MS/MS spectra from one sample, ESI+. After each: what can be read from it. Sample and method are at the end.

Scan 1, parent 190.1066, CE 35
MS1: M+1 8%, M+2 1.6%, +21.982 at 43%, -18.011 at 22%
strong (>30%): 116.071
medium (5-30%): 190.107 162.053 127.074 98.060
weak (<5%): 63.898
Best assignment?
Ion formula C8H16NO4+; adduct and structure open. Confidence 0.99. Retention 1191 s.
Peaks:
  98.060: C5H8NO+
  116.071: C5H10NO2+
  127.074: C7H11O2+
  190.107: precursor

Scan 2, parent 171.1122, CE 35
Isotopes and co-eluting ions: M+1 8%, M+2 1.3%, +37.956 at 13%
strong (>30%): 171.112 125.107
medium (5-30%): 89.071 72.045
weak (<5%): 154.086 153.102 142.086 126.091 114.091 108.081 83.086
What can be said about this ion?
Ion formula C8H15N2O2+; adduct and structure open. Confidence 0.99. Retention 1194 s.
Structure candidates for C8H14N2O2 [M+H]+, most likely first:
  1,5-diazecane-2,6-dione, O=C1CCCCNC(=O)CCN1: 0.10
  something else: 0.90
Peaks:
  72.045: C3H6NO+
  83.086: C6H11+
  89.071: C3H9N2O+
  108.081: C7H10N+
  114.091: C6H12NO+
  125.107: C7H13N2+
  126.091: C7H12NO+
  142.086: C7H12NO2+
  153.102: C8H13N2O+
  154.086: C8H12NO2+
  171.112: precursor

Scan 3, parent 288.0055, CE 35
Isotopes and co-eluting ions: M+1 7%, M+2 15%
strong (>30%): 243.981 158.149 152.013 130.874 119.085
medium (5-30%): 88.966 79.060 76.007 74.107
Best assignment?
Not annotated. Retention 1180 s.

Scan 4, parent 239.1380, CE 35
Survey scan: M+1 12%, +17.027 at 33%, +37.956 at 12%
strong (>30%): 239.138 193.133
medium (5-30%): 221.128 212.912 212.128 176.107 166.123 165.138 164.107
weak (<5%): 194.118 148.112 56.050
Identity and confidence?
Ion formula C12H19N2O3+; adduct and structure open. Confidence 0.98. Retention 1201 s.
Peaks:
  56.050: C3H6N+
  148.112: C10H14N+
  164.107: C10H14NO+
  165.138: C10H17N2+
  166.123: C10H16NO+
  176.107: C11H14NO+
  193.133: C11H17N2O+
  194.118: C11H16NO2+
  212.128: C11H18NO3+
  221.128: C12H17N2O2+
  239.138: precursor

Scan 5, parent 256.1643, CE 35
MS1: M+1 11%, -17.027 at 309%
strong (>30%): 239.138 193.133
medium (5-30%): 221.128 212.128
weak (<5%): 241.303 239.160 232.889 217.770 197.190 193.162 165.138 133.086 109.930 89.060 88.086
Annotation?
Likely formula C12H18N2O3 ([M+NH4]+, ion C12H22N3O3+). Confidence 0.92. Retention 1198 s.
Peaks:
  165.138: C10H17N2+
  193.133: C11H17N2O+
  212.128: C11H18NO3+
  221.128: C12H17N2O2+
  239.138: C12H19N2O3+

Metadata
Species: Mus musculus
Instrument: Thermo Q Exactive Orbitrap
This injection: time: embryonic day 15; treatment: 13C-glucose infusion of dam for 3 hours; health: normal pregnancy (euglycemic); genotype: wild type dam; material: fetal brain
Data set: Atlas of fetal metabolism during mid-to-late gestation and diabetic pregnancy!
